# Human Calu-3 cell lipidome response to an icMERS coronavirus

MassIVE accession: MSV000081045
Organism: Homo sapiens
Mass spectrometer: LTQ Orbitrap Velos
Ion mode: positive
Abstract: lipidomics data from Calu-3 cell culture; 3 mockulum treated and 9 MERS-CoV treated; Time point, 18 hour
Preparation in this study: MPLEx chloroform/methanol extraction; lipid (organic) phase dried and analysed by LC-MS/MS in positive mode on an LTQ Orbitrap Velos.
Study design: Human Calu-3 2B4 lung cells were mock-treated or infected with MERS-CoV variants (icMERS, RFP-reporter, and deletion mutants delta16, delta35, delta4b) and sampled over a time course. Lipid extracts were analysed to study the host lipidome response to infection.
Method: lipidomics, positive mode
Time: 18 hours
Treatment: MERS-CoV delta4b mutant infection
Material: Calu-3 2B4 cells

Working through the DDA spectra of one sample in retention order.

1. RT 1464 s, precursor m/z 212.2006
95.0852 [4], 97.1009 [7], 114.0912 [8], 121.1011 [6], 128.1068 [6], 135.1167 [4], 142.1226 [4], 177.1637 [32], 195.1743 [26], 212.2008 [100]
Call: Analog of delta-Tridecalactone (CCCCCCCCC1CCCC(=O)O1); mass difference -0.9840, +HN -O. Likely C13H25NO, observed as [M+H]+. Reads as O replaced by NH (such as acid to amide). The scaffold is a hypothesis.
Assigned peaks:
  95.0852: C7H11+
  97.1009: C7H13+
  114.0912: C6H12NO+
  128.1068: C7H14NO+
  135.1167: C10H15+
  142.1226: C8H16NO+
  177.1637: C13H21+
  195.1743: C13H23O+
  212.2008: C13H26NO+ (precursor)

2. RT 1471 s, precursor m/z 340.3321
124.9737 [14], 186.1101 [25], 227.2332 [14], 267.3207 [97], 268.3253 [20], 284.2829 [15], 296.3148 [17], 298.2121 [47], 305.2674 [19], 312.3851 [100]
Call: Not annotated.

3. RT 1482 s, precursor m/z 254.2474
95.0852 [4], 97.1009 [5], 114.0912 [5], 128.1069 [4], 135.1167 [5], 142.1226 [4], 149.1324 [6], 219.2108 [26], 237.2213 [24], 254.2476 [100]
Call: Ion C16H32NO+, likely [M+H]+ of C16H31NO; structure open. Class: Fatty Acyls. (p = 0.91).
Assigned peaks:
  95.0852: C7H11+
  97.1009: C7H13+
  114.0912: C6H12NO+
  128.1069: C7H14NO+
  135.1167: C10H15+
  142.1226: C8H16NO+
  219.2108: C16H27+
  237.2213: C16H29O+
  254.2476: C16H32NO+ (precursor)

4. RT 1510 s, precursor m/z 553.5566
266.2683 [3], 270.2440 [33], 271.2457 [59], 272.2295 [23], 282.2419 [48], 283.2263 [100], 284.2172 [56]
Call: No confident match or formula.

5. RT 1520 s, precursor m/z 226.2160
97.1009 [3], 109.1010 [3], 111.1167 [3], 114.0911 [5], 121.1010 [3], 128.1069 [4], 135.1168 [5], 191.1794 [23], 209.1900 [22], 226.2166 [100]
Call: The ion is C14H28NO+. (p = 0.92).
Assigned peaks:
  97.1009: C7H13+
  109.1010: C8H13+
  111.1167: C8H15+
  114.0911: C6H12NO+
  121.1010: C9H13+
  128.1069: C7H14NO+
  191.1794: C14H23+
  209.1900: C14H25O+
  226.2166: C14H28NO+ (precursor)

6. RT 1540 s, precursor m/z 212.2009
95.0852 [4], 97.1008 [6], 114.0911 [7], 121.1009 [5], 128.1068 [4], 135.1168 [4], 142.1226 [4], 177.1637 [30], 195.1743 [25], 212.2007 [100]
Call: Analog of delta-Tridecalactone (CCCCCCCCC1CCCC(=O)O1); mass difference -0.9840, +HN -O. That gives C13H25NO ([M+H]+). Probably O replaced by NH (such as acid to amide); the site is not known. The link is tentative.
Assigned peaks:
  95.0852: C7H11+
  97.1008: C7H13+
  114.0911: C6H12NO+
  128.1068: C7H14NO+
  135.1168: C10H15+
  142.1226: C8H16NO+
  177.1637: C13H21+
  195.1743: C13H23O+
  212.2007: C13H26NO+ (precursor)

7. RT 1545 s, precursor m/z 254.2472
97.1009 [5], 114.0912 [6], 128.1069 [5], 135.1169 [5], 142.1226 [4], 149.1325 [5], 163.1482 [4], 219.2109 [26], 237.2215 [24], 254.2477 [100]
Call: Ion C16H32NO+, likely [M+H]+ of C16H31NO; structure open. (p = 0.91).
Assigned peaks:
  97.1009: C7H13+
  114.0912: C6H12NO+
  128.1069: C7H14NO+
  135.1169: C10H15+
  142.1226: C8H16NO+
  219.2109: C16H27+
  237.2215: C16H29O+
  254.2477: C16H32NO+ (precursor)

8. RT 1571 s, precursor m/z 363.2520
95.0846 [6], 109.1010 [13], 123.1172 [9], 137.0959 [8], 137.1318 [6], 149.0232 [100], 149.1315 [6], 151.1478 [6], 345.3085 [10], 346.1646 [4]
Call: Ion C22H35O4+, likely [M+H]+ of C22H34O4; structure open. (p = 0.97).
Assigned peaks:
  95.0846: C7H11+
  109.1010: C8H13+
  123.1172: C9H15+
  137.0959: C9H13O+
  137.1318: C10H17+
  149.0232: C8H5O3+
  149.1315: C11H17+
  151.1478: C11H19+

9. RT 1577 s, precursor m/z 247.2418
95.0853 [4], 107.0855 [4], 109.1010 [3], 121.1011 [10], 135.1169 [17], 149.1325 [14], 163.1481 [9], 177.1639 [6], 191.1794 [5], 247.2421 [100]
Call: The ion is C18H31+. (p = 1.00).
Assigned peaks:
  95.0853: C7H11+
  107.0855: C8H11+
  109.1010: C8H13+
  121.1011: C9H13+
  135.1169: C10H15+
  149.1325: C11H17+
  163.1481: C12H19+
  177.1639: C13H21+
  191.1794: C14H23+
  247.2421: C18H31+ (precursor)

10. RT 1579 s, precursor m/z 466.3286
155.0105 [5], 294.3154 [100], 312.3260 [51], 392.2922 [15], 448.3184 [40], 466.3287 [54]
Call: Ion C23H49NO6P+, likely [M+H]+ of C23H48NO6P; structure open. (p = 0.98).
Assigned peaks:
  155.0105: C3H8O5P+
  294.3154: C20H40N+
  312.3260: C20H42NO+
  392.2922: C20H43NO4P+
  448.3184: C23H47NO5P+
  466.3287: C23H49NO6P+ (precursor)

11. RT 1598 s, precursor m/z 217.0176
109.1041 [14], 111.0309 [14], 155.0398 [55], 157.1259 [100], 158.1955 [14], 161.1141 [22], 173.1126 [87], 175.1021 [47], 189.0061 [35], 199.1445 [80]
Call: Not annotated.

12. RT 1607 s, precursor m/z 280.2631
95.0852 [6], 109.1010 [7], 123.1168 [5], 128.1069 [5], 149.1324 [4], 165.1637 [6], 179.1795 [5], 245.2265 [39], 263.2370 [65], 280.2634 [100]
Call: The ion is C18H34NO+. (p = 1.00).
Assigned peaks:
  95.0852: C7H11+
  109.1010: C8H13+
  123.1168: C9H15+
  128.1069: C7H14NO+
  149.1324: C11H17+
  165.1637: C12H21+
  179.1795: C13H23+
  245.2265: C18H29+
  263.2370: C18H31O+
  280.2634: C18H34NO+ (precursor)

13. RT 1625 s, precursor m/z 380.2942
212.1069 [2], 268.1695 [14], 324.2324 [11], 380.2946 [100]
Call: Ion C26H38NO+, likely [M+H]+ of C26H37NO; structure open. (p = 0.92).
Possible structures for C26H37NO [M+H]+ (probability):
  0.22 2-phenyl-N-(2,4,6-tritert-butylphenyl)acetamide, CC(C)(C)c1cc(C(C)(C)C)c(NC(=O)Cc2ccccc2)c(C(C)(C)C)c1
  0.04 Cc1ccc(C(=O)Nc2c(C(C)(C)C)cc(C(C)(C)C)cc2C(C)(C)C)cc1 (in silico)
  0.74 not listed
Assigned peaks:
  212.1069: C14H14NO+
  268.1695: C18H22NO+
  324.2324: C22H30NO+
  380.2946: C26H38NO+ (precursor)

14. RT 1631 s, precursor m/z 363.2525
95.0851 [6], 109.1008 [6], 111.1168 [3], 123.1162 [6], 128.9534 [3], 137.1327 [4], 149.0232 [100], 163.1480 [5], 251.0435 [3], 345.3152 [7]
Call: Ion C22H35O4+, likely [M+H]+ of C22H34O4; structure open. Class: Benzene and substituted derivatives. (p = 0.96).
Possible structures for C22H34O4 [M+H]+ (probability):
  0.09 Diheptyl phthalate, CCCCCCCOC(=O)c1ccccc1C(=O)OCCCCCCC
  0.05 2-tetradecoxycarbonylbenzoic acid, CCCCCCCCCCCCCCOC(=O)c1ccccc1C(=O)O
  0.04 Diisoheptyl phthalate, CC(C)CCCCOC(=O)c1ccccc1C(=O)OCCCCC(C)C
  0.82 not listed
Assigned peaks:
  95.0851: C7H11+
  109.1008: C8H13+
  123.1162: C9H15+
  137.1327: C10H17+
  149.0232: C8H5O3+
  163.1480: C12H19+

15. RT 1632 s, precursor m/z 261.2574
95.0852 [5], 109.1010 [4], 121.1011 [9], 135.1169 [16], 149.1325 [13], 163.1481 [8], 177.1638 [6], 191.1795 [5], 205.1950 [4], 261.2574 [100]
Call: The ion is C19H33+. (p = 1.00).
Assigned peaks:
  95.0852: C7H11+
  109.1010: C8H13+
  121.1011: C9H13+
  135.1169: C10H15+
  149.1325: C11H17+
  163.1481: C12H19+
  177.1638: C13H21+
  191.1795: C14H23+
  205.1950: C15H25+
  261.2574: C19H33+ (precursor)

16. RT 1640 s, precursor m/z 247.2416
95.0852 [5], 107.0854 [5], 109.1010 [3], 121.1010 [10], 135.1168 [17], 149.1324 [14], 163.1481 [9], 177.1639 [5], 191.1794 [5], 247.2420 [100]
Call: The ion is C18H31+. (p = 1.00).
Assigned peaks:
  95.0852: C7H11+
  107.0854: C8H11+
  109.1010: C8H13+
  121.1010: C9H13+
  135.1168: C10H15+
  149.1324: C11H17+
  163.1481: C12H19+
  177.1639: C13H21+
  191.1794: C14H23+
  247.2420: C18H31+ (precursor)

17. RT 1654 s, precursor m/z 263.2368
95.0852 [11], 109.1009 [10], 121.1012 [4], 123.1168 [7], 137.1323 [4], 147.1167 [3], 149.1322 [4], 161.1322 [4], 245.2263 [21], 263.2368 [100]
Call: The ion is C18H31O+. (p = 1.00).
Assigned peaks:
  95.0852: C7H11+
  109.1009: C8H13+
  121.1012: C9H13+
  123.1168: C9H15+
  137.1323: C10H17+
  147.1167: C11H15+
  149.1322: C11H17+
  161.1322: C12H17+
  245.2263: C18H29+
  263.2368: C18H31O+ (precursor)

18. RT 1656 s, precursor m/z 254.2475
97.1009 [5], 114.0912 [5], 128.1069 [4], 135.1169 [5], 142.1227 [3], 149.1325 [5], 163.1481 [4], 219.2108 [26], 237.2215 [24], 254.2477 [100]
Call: Ion C16H32NO+, likely [M+H]+ of C16H31NO; structure open. (p = 0.91).
Assigned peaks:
  97.1009: C7H13+
  114.0912: C6H12NO+
  128.1069: C7H14NO+
  135.1169: C10H15+
  142.1227: C8H16NO+
  219.2108: C16H27+
  237.2215: C16H29O+
  254.2477: C16H32NO+ (precursor)

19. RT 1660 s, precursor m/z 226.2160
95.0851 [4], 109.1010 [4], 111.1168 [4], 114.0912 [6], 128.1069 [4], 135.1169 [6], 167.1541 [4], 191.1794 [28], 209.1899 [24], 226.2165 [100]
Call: The ion is C14H28NO+. (p = 0.92).
Assigned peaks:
  95.0851: C7H11+
  109.1010: C8H13+
  111.1168: C8H15+
  114.0912: C6H12NO+
  128.1069: C7H14NO+
  191.1794: C14H23+
  209.1899: C14H25O+
  226.2165: C14H28NO+ (precursor)

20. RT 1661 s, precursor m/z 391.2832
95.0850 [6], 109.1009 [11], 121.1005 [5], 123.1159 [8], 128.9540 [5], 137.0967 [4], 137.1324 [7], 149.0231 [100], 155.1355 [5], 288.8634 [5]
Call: The ion is C24H39O4+. Class: Benzene and substituted derivatives. (p = 0.98).
Possible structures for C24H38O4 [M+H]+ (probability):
  0.05 Diisooctyl phthalate, CC(C)CCCCCOC(=O)c1ccccc1C(=O)OCCCCCC(C)C
  0.05 Dioctyl Phthalate, CCCCCCCCOC(=O)c1ccccc1C(=O)OCCCCCCCC
  0.90 not listed
Assigned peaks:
  95.0850: C7H11+
  109.1009: C8H13+
  121.1005: C9H13+
  123.1159: C9H15+
  137.0967: C9H13O+
  137.1324: C10H17+
  149.0231: C8H5O3+

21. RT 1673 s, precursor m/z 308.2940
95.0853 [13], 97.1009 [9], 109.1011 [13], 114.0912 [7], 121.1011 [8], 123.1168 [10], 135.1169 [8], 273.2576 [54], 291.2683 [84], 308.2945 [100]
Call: The ion is C20H38NO+. (p = 0.99).
Assigned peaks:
  95.0853: C7H11+
  97.1009: C7H13+
  109.1011: C8H13+
  114.0912: C6H12NO+
  121.1011: C9H13+
  123.1168: C9H15+
  135.1169: C10H15+
  273.2576: C20H33+
  291.2683: C20H35O+
  308.2945: C20H38NO+ (precursor)

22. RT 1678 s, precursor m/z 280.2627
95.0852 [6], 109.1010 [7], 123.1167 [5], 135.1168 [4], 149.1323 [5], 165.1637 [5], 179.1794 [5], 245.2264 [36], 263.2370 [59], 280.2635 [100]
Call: The ion is C18H34NO+. Class: Fatty Acyls. (p = 1.00).
Assigned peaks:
  95.0852: C7H11+
  109.1010: C8H13+
  123.1167: C9H15+
  135.1168: C10H15+
  149.1323: C11H17+
  165.1637: C12H21+
  179.1794: C13H23+
  245.2264: C18H29+
  263.2370: C18H31O+
  280.2635: C18H34NO+ (precursor)

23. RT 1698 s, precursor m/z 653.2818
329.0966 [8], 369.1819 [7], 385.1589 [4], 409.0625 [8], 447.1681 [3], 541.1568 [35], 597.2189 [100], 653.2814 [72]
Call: Level 4: C36H39F3N2O6 | [M+H]+.
Assigned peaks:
  541.1568: C28H24F3N2O6+
  597.2189: C32H32F3N2O6+
  653.2814: C36H40F3N2O6+ (precursor)

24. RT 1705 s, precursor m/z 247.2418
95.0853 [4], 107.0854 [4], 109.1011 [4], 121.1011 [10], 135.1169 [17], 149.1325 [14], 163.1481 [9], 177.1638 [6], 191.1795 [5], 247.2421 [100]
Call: The ion is C18H31+. (p = 1.00).
Assigned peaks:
  95.0853: C7H11+
  107.0854: C8H11+
  109.1011: C8H13+
  121.1011: C9H13+
  135.1169: C10H15+
  149.1325: C11H17+
  163.1481: C12H19+
  177.1638: C13H21+
  191.1795: C14H23+
  247.2421: C18H31+ (precursor)

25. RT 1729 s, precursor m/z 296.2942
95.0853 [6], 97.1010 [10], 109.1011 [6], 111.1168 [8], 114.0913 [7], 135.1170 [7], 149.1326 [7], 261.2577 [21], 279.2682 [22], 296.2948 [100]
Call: The ion is C19H38NO+. (p = 0.99).
Assigned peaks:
  95.0853: C7H11+
  97.1010: C7H13+
  109.1011: C8H13+
  111.1168: C8H15+
  114.0913: C6H12NO+
  135.1170: C10H15+
  149.1326: C11H17+
  261.2577: C19H33+
  279.2682: C19H35O+
  296.2948: C19H38NO+ (precursor)

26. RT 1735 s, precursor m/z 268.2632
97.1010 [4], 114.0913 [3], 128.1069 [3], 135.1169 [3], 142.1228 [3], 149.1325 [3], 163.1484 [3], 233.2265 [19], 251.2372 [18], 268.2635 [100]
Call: The ion is C17H34NO+. (p = 0.98).
Assigned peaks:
  97.1010: C7H13+
  114.0913: C6H12NO+
  128.1069: C7H14NO+
  135.1169: C10H15+
  142.1228: C8H16NO+
  233.2265: C17H29+
  251.2372: C17H31O+
  268.2635: C17H34NO+ (precursor)

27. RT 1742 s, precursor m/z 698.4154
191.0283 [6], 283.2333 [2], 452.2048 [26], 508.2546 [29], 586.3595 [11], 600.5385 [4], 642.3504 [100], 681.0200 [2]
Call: No annotation.

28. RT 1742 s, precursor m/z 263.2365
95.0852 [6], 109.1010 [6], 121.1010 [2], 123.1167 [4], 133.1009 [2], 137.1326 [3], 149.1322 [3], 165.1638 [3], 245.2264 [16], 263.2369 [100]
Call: The ion is C18H31O+. (p = 1.00).
Assigned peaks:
  95.0852: C7H11+
  109.1010: C8H13+
  121.1010: C9H13+
  123.1167: C9H15+
  133.1009: C10H13+
  137.1326: C10H17+
  149.1322: C11H17+
  165.1638: C12H21+
  245.2264: C18H29+
  263.2369: C18H31O+ (precursor)

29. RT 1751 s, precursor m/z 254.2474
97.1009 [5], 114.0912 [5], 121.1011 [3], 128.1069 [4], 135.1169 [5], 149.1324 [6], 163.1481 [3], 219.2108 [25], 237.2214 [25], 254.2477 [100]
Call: Ion C16H32NO+, likely [M+H]+ of C16H31NO; structure open. Class: Fatty Acyls. (p = 0.91).
Assigned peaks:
  97.1009: C7H13+
  114.0912: C6H12NO+
  121.1011: C9H13+
  128.1069: C7H14NO+
  135.1169: C10H15+
  219.2108: C16H27+
  237.2214: C16H29O+
  254.2477: C16H32NO+ (precursor)

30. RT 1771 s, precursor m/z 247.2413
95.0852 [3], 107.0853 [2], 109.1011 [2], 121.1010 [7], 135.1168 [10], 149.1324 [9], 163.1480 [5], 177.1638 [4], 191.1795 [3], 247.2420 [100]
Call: The ion is C18H31+. (p = 1.00).
Assigned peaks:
  95.0852: C7H11+
  107.0853: C8H11+
  109.1011: C8H13+
  121.1010: C9H13+
  135.1168: C10H15+
  149.1324: C11H17+
  163.1480: C12H19+
  177.1638: C13H21+
  191.1795: C14H23+
  247.2420: C18H31+ (precursor)

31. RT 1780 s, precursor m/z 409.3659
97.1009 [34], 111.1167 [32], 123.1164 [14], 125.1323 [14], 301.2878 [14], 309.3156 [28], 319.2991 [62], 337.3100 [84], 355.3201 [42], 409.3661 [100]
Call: The ion is C26H49O3+. (p = 0.93).
Assigned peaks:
  97.1009: C7H13+
  111.1167: C8H15+
  123.1164: C9H15+
  125.1323: C9H17+
  309.3156: C21H41O+
  319.2991: C22H39O+
  337.3100: C22H41O2+
  355.3201: C22H43O3+
  409.3661: C26H49O3+ (precursor)

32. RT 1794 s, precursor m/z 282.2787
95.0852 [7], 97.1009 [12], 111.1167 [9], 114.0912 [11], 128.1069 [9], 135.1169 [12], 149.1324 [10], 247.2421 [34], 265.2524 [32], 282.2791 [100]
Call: FA 18:1 amide, C18H35NO, [M+H]+ (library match). The chain is known only by its carbons and double bonds.
Assigned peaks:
  95.0852: C7H11+
  97.1009: C7H13+
  111.1167: C8H15+
  114.0912: C6H12NO+
  128.1069: C7H14NO+
  135.1169: C10H15+
  149.1324: C11H17+
  247.2421: C18H31+
  265.2524: C18H33O+
  282.2791: C18H36NO+ (precursor)

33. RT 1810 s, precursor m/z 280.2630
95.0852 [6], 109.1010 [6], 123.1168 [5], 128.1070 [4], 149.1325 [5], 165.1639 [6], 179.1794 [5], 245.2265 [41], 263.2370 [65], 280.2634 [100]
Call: The ion is C18H34NO+. (p = 1.00).
Assigned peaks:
  95.0852: C7H11+
  109.1010: C8H13+
  123.1168: C9H15+
  128.1070: C7H14NO+
  149.1325: C11H17+
  165.1639: C12H21+
  179.1794: C13H23+
  245.2265: C18H29+
  263.2370: C18H31O+
  280.2634: C18H34NO+ (precursor)

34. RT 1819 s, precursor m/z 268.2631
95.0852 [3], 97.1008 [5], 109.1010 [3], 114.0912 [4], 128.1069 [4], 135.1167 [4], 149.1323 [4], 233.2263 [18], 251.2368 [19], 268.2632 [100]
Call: The ion is C17H34NO+. (p = 0.98).
Assigned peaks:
  95.0852: C7H11+
  97.1008: C7H13+
  109.1010: C8H13+
  114.0912: C6H12NO+
  128.1069: C7H14NO+
  135.1167: C10H15+
  233.2263: C17H29+
  251.2368: C17H31O+
  268.2632: C17H34NO+ (precursor)

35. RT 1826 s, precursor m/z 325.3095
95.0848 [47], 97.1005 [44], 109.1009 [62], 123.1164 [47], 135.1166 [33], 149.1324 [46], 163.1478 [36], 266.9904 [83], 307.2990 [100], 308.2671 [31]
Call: The ion is C21H41O2+. (p = 0.95).
Assigned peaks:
  95.0848: C7H11+
  97.1005: C7H13+
  109.1009: C8H13+
  123.1164: C9H15+
  135.1166: C10H15+
  149.1324: C11H17+
  163.1478: C12H19+
  307.2990: C21H39O+

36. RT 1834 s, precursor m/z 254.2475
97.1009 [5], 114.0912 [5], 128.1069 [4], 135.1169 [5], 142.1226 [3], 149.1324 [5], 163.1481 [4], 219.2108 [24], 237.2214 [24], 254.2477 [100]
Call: Ion C16H32NO+, likely [M+H]+ of C16H31NO; structure open. (p = 0.91).
Assigned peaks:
  97.1009: C7H13+
  114.0912: C6H12NO+
  128.1069: C7H14NO+
  135.1169: C10H15+
  142.1226: C8H16NO+
  219.2108: C16H27+
  237.2214: C16H29O+
  254.2477: C16H32NO+ (precursor)

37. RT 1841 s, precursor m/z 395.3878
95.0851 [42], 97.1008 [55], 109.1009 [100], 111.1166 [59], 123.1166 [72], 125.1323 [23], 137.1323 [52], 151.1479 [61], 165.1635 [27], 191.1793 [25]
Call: Ion C26H51O2+, likely [M+H]+ of C26H50O2; structure open. (p = 0.80).
Assigned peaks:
  95.0851: C7H11+
  97.1008: C7H13+
  109.1009: C8H13+
  111.1166: C8H15+
  123.1166: C9H15+
  125.1323: C9H17+
  137.1323: C10H17+
  151.1479: C11H19+
  165.1635: C12H21+
  191.1793: C14H23+

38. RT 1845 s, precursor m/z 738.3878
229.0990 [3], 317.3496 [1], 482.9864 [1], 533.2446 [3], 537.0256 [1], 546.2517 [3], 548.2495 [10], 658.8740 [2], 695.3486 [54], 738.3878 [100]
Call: Unassigned.
